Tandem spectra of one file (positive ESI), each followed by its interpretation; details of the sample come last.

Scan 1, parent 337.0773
85.029=15% C4H5O2+,
97.029=25% C5H5O2+,
111.008=25% C5H3O3+,
127.039=22% C6H7O3+,
129.019=100% C5H5O4+,
139.003=74%,
145.050=8% C6H9O4+,
147.030=12% C5H7O5+,
157.015=29% C6H5O5+,
175.026=8%
Assignment: Composition C12H17O11+; not identified further. Retention 0.3 min.

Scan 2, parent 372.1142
97.028=21% C5H5O2+,
109.029=22% C6H5O2+,
111.008=13% C5H3O3+,
127.040=37% C6H7O3+,
129.018=100% C5H5O4+,
139.003=47%,
145.049=22% C6H9O4+,
147.029=28% C5H7O5+,
157.014=38% C6H5O5+,
175.023=16%
Assignment: Likely formula C12H18O12 ([M+NH4]+, ion C12H22NO12+). Retention 0.3 min.
Ranked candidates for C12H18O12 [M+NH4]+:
  O=CC(O)C(O)C(O)C(O)COC(=O)CC(O)(CC(=O)O)C(=O)O 8%
  O=C(O)CC(O)(CC(=O)OCC1OC(O)C(O)C(O)C1O)C(=O)O (in silico) 3%
  other 89%

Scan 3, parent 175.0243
68.998=77% C3HO2+,
70.001=2%,
87.009=21%,
110.976=3%,
111.008=100% C5H3O3+ loss of CH2O2 + H2O,
112.011=7%,
115.004=4%,
129.019=11% C5H5O4+ loss of CH2O2,
139.003=35%,
140.008=4%
Assignment: Composition C6H7O6+; not identified further. May be an in-source fragment of scan 2. Retention 0.3 min.

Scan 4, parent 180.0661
96.045=13% C5H6NO+ loss of C4H4O2,
108.045=13% C6H6NO+ loss of C3H4O2,
109.053=36% C6H7NO+•,
112.040=37% C5H6NO2+ loss of C4H4O,
133.052=41% C8H7NO+•,
134.060=12% C8H8NO+ loss of CH2O2,
154.050=100% C7H8NO3+ loss of C2H2,
162.092=30%,
178.086=18%,
180.067=28% C9H10NO3+ (precursor)
Assignment: Likely formula C9H9NO3 ([M+H]+, ion C9H10NO3+). Retention 0.4 min.

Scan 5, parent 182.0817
96.045=5% C5H6NO+ loss of C4H6O2,
108.044=4%,
109.053=24% C6H7NO+•,
110.058=6%,
133.053=5%,
136.040=8% C7H6NO2+ loss of C2H6O,
154.051=100% C7H8NO3+ loss of C2H4,
155.054=9%,
162.094=2%,
180.103=11%
Assignment: Likely formula C9H11NO3 ([M+H]+, ion C9H12NO3+). Retention 0.4 min.

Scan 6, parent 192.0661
96.045=10% C5H6NO+ loss of C5H4O2,
108.044=9% C6H6NO+ loss of C4H4O2,
112.012=9%,
122.060=26% C7H8NO+ loss of C3H2O2,
136.041=8%,
136.076=12% C8H10NO+ loss of C2O2,
146.061=12% C9H8NO+ loss of CH2O2,
148.077=6%,
164.071=21% C9H10NO2+ loss of CO,
192.066=100% C10H10NO3+ (precursor)
Assignment: Likely formula C10H9NO3 ([M+H]+, ion C10H10NO3+). Retention 0.5 min.

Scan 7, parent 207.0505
68.998=24%,
101.024=31% C4H5O3+,
111.008=100% C5H3O3+ loss of C2H8O4,
119.034=12% C4H7O4+ loss of C3H4O3,
125.023=6% C6H5O3+ loss of CH6O4,
129.019=24% C5H5O4+ loss of C2H6O3,
139.003=94%,
140.006=6%,
143.034=21% C6H7O4+ loss of CH2O2 + H2O,
162.077=8%
Assignment: Likely formula C7H10O7 ([M+H]+, ion C7H11O7+). Retention 0.5 min.
Ranked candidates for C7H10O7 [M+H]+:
  2-hydroxy-2-(2-methoxy-2-oxoethyl)butanedioic acid, COC(=O)CC(O)(CC(=O)O)C(=O)O 37%
  3-Hydroxy-3-(methoxycarbonyl)pentanedioic acid, COC(=O)C(O)(CC(=O)O)CC(=O)O 6%
  other 57%

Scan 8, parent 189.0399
68.998=28% C3HO2+,
83.012=5% C4H3O2+,
101.023=6% C4H5O3+ loss of C3H4O3,
108.045=4%,
111.008=100% C5H3O3+ loss of C2H6O3,
112.013=4%,
129.022=6%,
136.076=5%,
139.002=43%
Assignment: Likely formula C7H8O6 ([M+H]+, ion C7H9O6+). Retention 0.5 min.
Ranked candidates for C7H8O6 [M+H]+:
  2-(methoxycarbonylmethyl)but-2-enedioic acid, COC(=O)CC(=CC(=O)O)C(=O)O 10%
  3-(methoxycarbonyl)pent-2-enedioic acid, COC(=O)C(=CC(=O)O)CC(=O)O 6%
  other 84%

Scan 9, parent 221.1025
83.049=43% C5H7O+,
85.029=11% C4H5O2+,
93.034=19% C6H5O+,
95.050=36% C6H7O+,
97.029=29% C5H5O2+,
105.045=17%,
111.045=100% C6H7O2+,
121.028=16% C7H5O2+,
129.056=10% C6H9O3+ loss of C3H8O3,
139.039=61% C7H7O3+ loss of C2H10O3
Assignment: Likely formula C9H16O6 ([M+H]+, ion C9H17O6+). Retention 0.5 min.

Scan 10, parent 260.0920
95.050=24% C6H7O+,
96.045=39% C5H6NO+,
119.050=43% C8H7O+,
123.045=100% C7H7O2+,
147.045=31% C9H7O2+,
165.056=11% C9H9O3+ loss of C5H5NO,
171.069=14% C11H9NO+•,
172.075=14%,
202.087=9% C12H12NO2+ loss of C2H2O2,
260.093=19% C14H14NO4+ (precursor)
Assignment: Likely formula C14H13NO4 ([M+H]+, ion C14H14NO4+). Retention 0.6 min.
Ranked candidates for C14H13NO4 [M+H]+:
  O=C([O-])C(Cc1ccc(O)cc1)[n+]1cccc(O)c1 (in silico) 10%
  O=Cc1cccn1C(Cc1ccc(O)cc1)C(=O)O (in silico) 5%
  other 85%

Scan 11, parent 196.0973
96.045=100% C5H6NO+,
97.048=6%,
122.061=4% C7H8NO+ loss of C3H6O2,
168.066=64% C8H10NO3+ loss of C2H4,
169.068=4%,
196.097=13% C10H14NO3+ (precursor)
Assignment: Composition C10H14NO3+; not identified further. Retention 0.6 min.
Ranked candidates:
  ethyl 2-(3-hydroxypyridin-1-ium-1-yl)propanoate, CCOC(=O)C(C)[n+]1cccc(O)c1 as [M]+ 30%
  CCOC(=O)C(C)n1ccc(=O)cc1 as [M+H]+ (in silico) 7%
  other 63%

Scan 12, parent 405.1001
196.096=10%,
210.081=7%,
215.016=7%,
243.048=21% C12H5F2N4+,
315.106=16% C14H11F2N7+•,
345.079=13% C12H12F2KN8+ loss of C2H4O2,
359.062=13%,
359.093=20% C13H15FKN7O2+•,
387.089=7% C14H14F2KN8O+ loss of H2O,
405.101=100% C14H16F2KN8O2+ (precursor)
Assignment: Best formula C14H16F2N8O2 as [M+K]+; not identified further. Retention 0.6 min.

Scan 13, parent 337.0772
85.030=10%,
97.029=62% C5H5O2+,
111.009=23% C5H3O3+,
115.038=9%,
127.039=21% C6H7O3+,
129.018=72% C5H5O4+,
139.003=100%,
147.029=14% C5H7O5+,
157.015=33% C6H5O5+,
157.051=12% C7H9O4+
Assignment: Composition C12H17O11+; not identified further. Retention 0.8 min.

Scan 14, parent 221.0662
68.998=14% C3HO2+,
87.008=7% C3H3O3+,
111.008=77% C5H3O3+,
115.039=11% C5H7O3+,
129.019=34% C5H5O4+ loss of C3H8O3,
133.050=16% C5H9O4+ loss of C3H4O3,
139.003=100%,
140.006=5%,
157.013=8% C6H5O5+ loss of C2H8O2,
157.050=23% C7H9O4+ loss of CH2O2 + H2O
Assignment: Likely formula C8H12O7 ([M+H]+, ion C8H13O7+). Retention 0.8 min.
Ranked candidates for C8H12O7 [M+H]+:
  2-(2-ethoxy-2-oxoethyl)-2-hydroxybutanedioic acid, CCOC(=O)CC(O)(CC(=O)O)C(=O)O 40%
  Citronensauredimethylester, COC(=O)CC(O)(CC(=O)OC)C(=O)O 4%
  3-ethoxycarbonyl-3-hydroxypentanedioic acid, CCOC(=O)C(O)(CC(=O)O)CC(=O)O 3%
  other 53%

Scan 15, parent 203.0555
68.999=18%,
87.009=2%,
111.008=100% C5H3O3+ loss of C3H8O3,
112.011=5%,
129.019=3%,
139.003=69%,
140.006=4%,
157.014=3%
Assignment: Likely formula C8H10O6 ([M+H]+, ion C8H11O6+). Retention 0.9 min.
Ranked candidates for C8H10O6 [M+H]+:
  Ethyl aconitate, CCOC(=O)C=C(CC(=O)O)C(=O)O 30%
  3-ethoxycarbonylpent-2-enedioic acid, CCOC(=O)C(=CC(=O)O)CC(=O)O 22%
  2-(3-ethoxy-3-oxopropylidene)propanedioic acid, CCOC(=O)CC=C(C(=O)O)C(=O)O 5%
  other 43%

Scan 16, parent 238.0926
68.999=4%,
111.008=38% C5H3O3+,
115.039=6% C5H7O3+,
129.019=28% C5H5O4+,
133.050=7% C5H9O4+,
139.003=100%,
140.006=4%,
157.014=16% C6H5O5+ loss of C2H11NO2,
157.050=21% C7H9O4+ loss of CH7NO3,
185.045=5% C8H9O5+ loss of 2 H2O + NH3
Assignment: Likely formula C8H12O7 ([M+NH4]+, ion C8H16NO7+). Retention 0.9 min.
Ranked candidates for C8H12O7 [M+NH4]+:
  2-(2-ethoxy-2-oxoethyl)-2-hydroxybutanedioic acid, CCOC(=O)CC(O)(CC(=O)O)C(=O)O 24%
  3-ethoxycarbonyl-3-hydroxypentanedioic acid, CCOC(=O)C(O)(CC(=O)O)CC(=O)O 6%
  other 70%

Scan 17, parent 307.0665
68.998=8%,
85.029=40% C4H5O2+,
97.030=7%,
111.008=41% C5H3O3+,
115.001=6%,
115.039=8% C5H7O3+,
129.019=82% C5H5O4+,
139.003=100%,
140.006=5%,
157.014=28% C6H5O5+
Assignment: Composition C11H15O10+; not identified further. Retention 1.0 min.

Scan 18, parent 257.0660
121.066=70% C8H9O+,
125.023=65% C6H5O3+,
147.044=96% C9H7O2+,
149.060=72% C9H9O2+,
151.039=54% C8H7O3+,
165.056=54% C9H9O3+ loss of C2H4O4,
175.040=65% C10H7O3+ loss of CH6O4,
179.034=93% C9H7O4+ loss of C2H6O3,
193.050=58% C10H9O4+ loss of CH2O2 + H2O,
221.045=100% C11H9O5+ loss of 2 H2O
Assignment: Likely formula C11H12O7 ([M+H]+, ion C11H13O7+). Retention 1.0 min.

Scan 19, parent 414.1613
109.030=20% C6H5O2+,
127.039=28% C6H7O3+,
129.018=100% C5H5O4+,
139.003=38%,
145.051=12% C6H9O4+,
147.030=27% C5H7O5+,
157.014=32% C6H5O5+,
175.024=28% C6H7O6+,
183.029=8% C8H7O5+,
255.049=7%
Assignment: Likely formula C15H24O12 ([M+NH4]+, ion C15H28NO12+). Retention 1.1 min.

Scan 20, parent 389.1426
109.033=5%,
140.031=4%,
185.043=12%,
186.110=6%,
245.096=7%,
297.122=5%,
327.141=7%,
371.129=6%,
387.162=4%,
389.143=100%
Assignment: Unknown. Retention 1.2 min.

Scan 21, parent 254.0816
96.049=2%,
103.055=4% C8H7+,
118.044=3%,
130.065=12% C9H8N+,
131.046=3%,
158.061=19% C10H8NO+ loss of C5H4O2,
176.072=16%,
208.071=3%,
234.110=2%,
254.081=100% C15H12NO3+ (precursor)
Assignment: Composition C15H12NO3+; not identified further. Retention 1.2 min.

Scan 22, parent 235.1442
98.977=5%,
107.050=5% C7H7O+,
119.050=35% C8H7O+,
137.026=8%,
140.983=6%,
147.045=100% C9H7O2+ loss of C4H12N2,
148.048=13%,
158.998=5%,
218.113=5%
Assignment: Likely formula C13H18N2O2 ([M+H]+, ion C13H19N2O2+). Retention 1.3 min.
Ranked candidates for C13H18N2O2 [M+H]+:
  Coumaroyl putrescin, NCCCCNC(=O)C=Cc1ccc(O)cc1 30%
  other 70%

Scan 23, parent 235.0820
68.998=6%,
101.024=7% C4H5O3+,
111.008=51% C5H3O3+,
115.039=3%,
129.018=7% C5H5O4+,
133.051=6% C5H9O4+,
139.003=100%,
143.034=10% C6H7O4+ loss of C3H8O3,
157.014=9% C6H5O5+ loss of C3H10O2,
157.051=11% C7H9O4+ loss of C2H6O3
Assignment: Likely formula C9H14O7 ([M+H]+, ion C9H15O7+). Retention 2.2 min.
Ranked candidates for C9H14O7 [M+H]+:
  Trimethyl citrate, COC(=O)CC(O)(CC(=O)OC)C(=O)OC 8%
  3-ethoxycarbonyl-3-hydroxy-5-methoxy-5-oxopentanoic acid, CCOC(=O)C(O)(CC(=O)O)CC(=O)OC 6%
  other 86%

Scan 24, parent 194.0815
69.035=9%,
70.066=17% C4H8N+,
81.034=8% C5H5O+,
98.060=100% C5H8NO+ loss of C5H4O2,
99.064=8%,
135.044=7% C8H7O2+ loss of C2H5NO,
147.045=11% C9H7O2+ loss of CH5NO,
148.077=9%,
176.073=8%,
178.028=6%
Assignment: Likely formula C10H11NO3 ([M+H]+, ion C10H12NO3+). Retention 2.3 min.
Ranked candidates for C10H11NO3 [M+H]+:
  1-[2-(furan-2-yl)-2-oxoethyl]pyrrolidin-2-one, O=C(CN1CCCC1=O)c1ccco1 39%
  5-[(2-oxopyrrolidin-1-yl)methyl]furan-2-carbaldehyde, O=Cc1ccc(CN2CCCC2=O)o1 4%
  other 57%

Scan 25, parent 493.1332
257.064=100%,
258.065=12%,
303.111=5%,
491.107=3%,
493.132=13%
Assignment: No confident match or formula. Retention 2.6 min.

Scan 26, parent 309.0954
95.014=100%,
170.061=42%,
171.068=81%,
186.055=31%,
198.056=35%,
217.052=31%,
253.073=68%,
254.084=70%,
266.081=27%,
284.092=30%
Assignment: No annotation. Retention 2.6 min.

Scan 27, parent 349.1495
81.035=12%,
85.029=27% C4H5O2+,
97.029=10% C5H5O2+,
99.045=35% C5H7O2+,
103.040=58% C4H7O3+,
109.029=26% C6H5O2+,
127.039=100% C6H7O3+,
128.044=6%,
145.051=7% C6H9O4+,
187.058=9%
Assignment: Composition C15H25O9+; not identified further. Retention 2.7 min.
Ranked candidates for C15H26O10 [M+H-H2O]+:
  CC(C)OC1OC(COC(=O)CC(C)(O)CC(=O)O)C(O)C(O)C1O 30%
  CC(C)OC1OC(CO)C(OC(=O)CC(C)(O)CC(=O)O)C(O)C1O 7%
  other 63%

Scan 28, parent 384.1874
85.030=16%,
97.029=9% C5H5O2+,
99.045=16% C5H7O2+,
103.040=42% C4H7O3+,
109.029=10% C6H5O2+,
127.039=100% C6H7O3+,
128.044=8%,
145.051=58%,
163.059=14%,
279.072=6%
Assignment: Likely formula C15H26O10 ([M+NH4]+, ion C15H30NO10+). Retention 2.7 min.
Ranked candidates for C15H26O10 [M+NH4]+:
  CC(C)OC1OC(COC(=O)CC(C)(O)CC(=O)O)C(O)C(O)C1O 22%
  CC(C)OC1OC(CO)C(OC(=O)CC(C)(O)CC(=O)O)C(O)C1O 13%
  other 65%

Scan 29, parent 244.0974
79.056=25%,
96.045=43% C5H6NO+,
103.055=100% C8H7+,
104.058=9%,
107.049=49% C7H7O+,
108.052=6%,
131.049=25% C9H7O+,
149.060=7% C9H9O2+ loss of C5H5NO,
228.100=6%,
244.096=19% C14H14NO3+ (precursor)
Assignment: Composition C14H14NO3+; not identified further. Retention 2.7 min.
Ranked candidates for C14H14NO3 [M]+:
  2-(3-hydroxypyridin-1-ium-1-yl)-3-phenylpropanoate, O=C(O)C(Cc1ccccc1)[n+]1cccc(O)c1 30%
  other 70%

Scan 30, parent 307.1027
85.029=55% C4H5O2+,
97.028=31% C5H5O2+,
99.045=45% C5H7O2+,
103.040=42%,
109.030=33% C6H5O2+,
127.039=100% C6H7O3+,
129.018=7% C5H5O4+,
136.039=8%,
145.049=24% C6H9O4+,
147.043=8%
Assignment: Composition C12H19O9+; not identified further. Retention 3.0 min.
Ranked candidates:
  CC(O)(CC(=O)O)CC(=O)OCC1OC(O)C(O)C(O)C1O as [M+H-H2O]+ 30%
  OCC1=CC(O)C(O)C(OC2C(CO)OC(O)C(O)C2O)O1 as [M+H-H2O]+ 4%
  CC(=O)OCC1OC(OC2COC(=O)C2)C(O)C(O)C1O as [M+H]+ (in silico) 4%
  other 62%

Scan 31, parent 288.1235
95.050=15% C6H7O+,
96.043=40%,
107.049=27% C7H7O+,
119.050=49% C8H7O+,
120.056=13%,
121.065=44% C8H9O+,
123.044=93% C7H7O2+,
147.044=32% C9H7O2+,
151.075=100% C9H11O2+,
288.123=32% C16H18NO4+ (precursor)
Assignment: Composition C16H18NO4+; not identified further. Retention 3.1 min.

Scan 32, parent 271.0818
81.034=14% C5H5O+,
109.029=100% C6H5O2+,
110.032=6%,
147.043=4%,
200.075=4%,
223.090=4%,
269.096=12%
Assignment: Composition C12H15O7+; not identified further. Retention 3.2 min.

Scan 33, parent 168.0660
94.029=21% C5H4NO+ loss of C3H6O2,
112.040=100% C5H6NO2+ loss of C3H4O,
113.043=5%,
122.024=3%,
140.034=11% C6H6NO3+ loss of C2H4
Assignment: Likely formula C8H9NO3 ([M+H]+, ion C8H10NO3+). Retention 3.2 min.
Ranked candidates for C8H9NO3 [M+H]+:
  ethyl 5-hydroxypyridine-2-carboxylate, CCOC(=O)c1ccc(O)cn1 11%
  other 89%

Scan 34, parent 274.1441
144.082=45% C10H10N+,
172.076=87% C11H10NO+,
173.079=9%,
202.087=100% C12H12NO2+ loss of C4H8O,
203.090=10%,
216.104=8%,
224.107=18% C15H14NO+ loss of CH6O2,
226.087=29% C14H12NO2+ loss of C2H8O,
256.134=47% C16H18NO2+ loss of H2O,
274.142=18% C16H20NO3+ (precursor)
Assignment: Likely formula C16H19NO3 ([M+H]+, ion C16H20NO3+). Retention 3.3 min.
Ranked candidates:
  COc1c(CC2OC2(C)C)c(=O)n(C)c2ccccc12 as [M+H]+ 14%
  Edulinine, COc1c(CC(O)C(C)(C)O)c(=O)n(C)c2ccccc12 as [M+H-H2O]+ 11%
  Orijanone, COc1c(CC(=O)C(C)C)c(=O)n(C)c2ccccc12 as [M+H]+ 11%
  COc1c2c(nc3c(C)cccc13)OC(C(C)(C)O)C2 as [M+H]+ (in silico) 6%
  other 58%

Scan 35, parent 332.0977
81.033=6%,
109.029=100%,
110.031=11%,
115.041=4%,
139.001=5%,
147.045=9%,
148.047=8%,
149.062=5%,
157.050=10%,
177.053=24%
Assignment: Unassigned. Retention 3.3 min.

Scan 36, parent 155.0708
81.034=94% C5H5O+ loss of C3H6O2,
82.038=9%,
97.029=34% C5H5O2+ loss of C3H6O,
99.045=4%,
109.029=100% C6H5O2+ loss of C2H6O,
110.036=30% C6H6O2+•,
111.038=3%
Assignment: Likely formula C8H10O3 ([M+H]+, ion C8H11O3+). Retention 3.4 min.
Ranked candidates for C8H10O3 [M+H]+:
  2-ethoxybenzene-1,4-diol, CCOc1cc(O)ccc1O 26%
  5-(ethoxymethyl)furan-2-carbaldehyde, CCOCc1ccc(C=O)o1 9%
  other 65%

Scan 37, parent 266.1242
105.022=4%,
111.007=9% C5H3O3+,
115.039=21% C5H7O3+,
129.020=23% C5H5O4+,
133.050=39% C5H9O4+,
134.056=2%,
139.003=14%,
157.050=100% C7H9O4+,
158.052=6%,
159.053=2%
Assignment: Likely formula C10H16O7 ([M+NH4]+, ion C10H20NO7+). Retention 3.6 min.
Ranked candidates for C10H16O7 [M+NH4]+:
  5-ethoxy-3-ethoxycarbonyl-3-hydroxy-5-oxopentanoic acid, CCOC(=O)CC(O)(CC(=O)O)C(=O)OCC 28%
  CCOC(=O)CC(O)(CC(=O)OCC)C(=O)O 11%
  2-ethoxy-2-(2-ethoxy-2-oxoethyl)butanedioic acid, CCOC(=O)CC(CC(=O)O)(OCC)C(=O)O 4%
  3-ethoxycarbonyl-3,5-dimethoxy-5-oxopentanoic acid, CCOC(=O)C(CC(=O)O)(CC(=O)OC)OC 3%
  other 54%

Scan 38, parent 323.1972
86.097=32% C5H12N+,
96.045=79% C5H6NO+,
130.086=11% C6H12NO2+,
132.103=24% C6H14NO2+,
140.107=22% C8H14NO+,
182.154=11% C11H20NO+,
205.049=9%,
240.067=12%,
277.188=11%,
323.199=100% C17H27N2O4+ (precursor)
Assignment: Composition C17H27N2O4+; not identified further. Retention 3.8 min.

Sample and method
Source given for the study: food metagenome
Acquired on: maXis
Material: dried lemon
Method: dilution 1x
Dataset: GFOP - subsets - Qemistree
Tags: food, global foodomics
MassIVE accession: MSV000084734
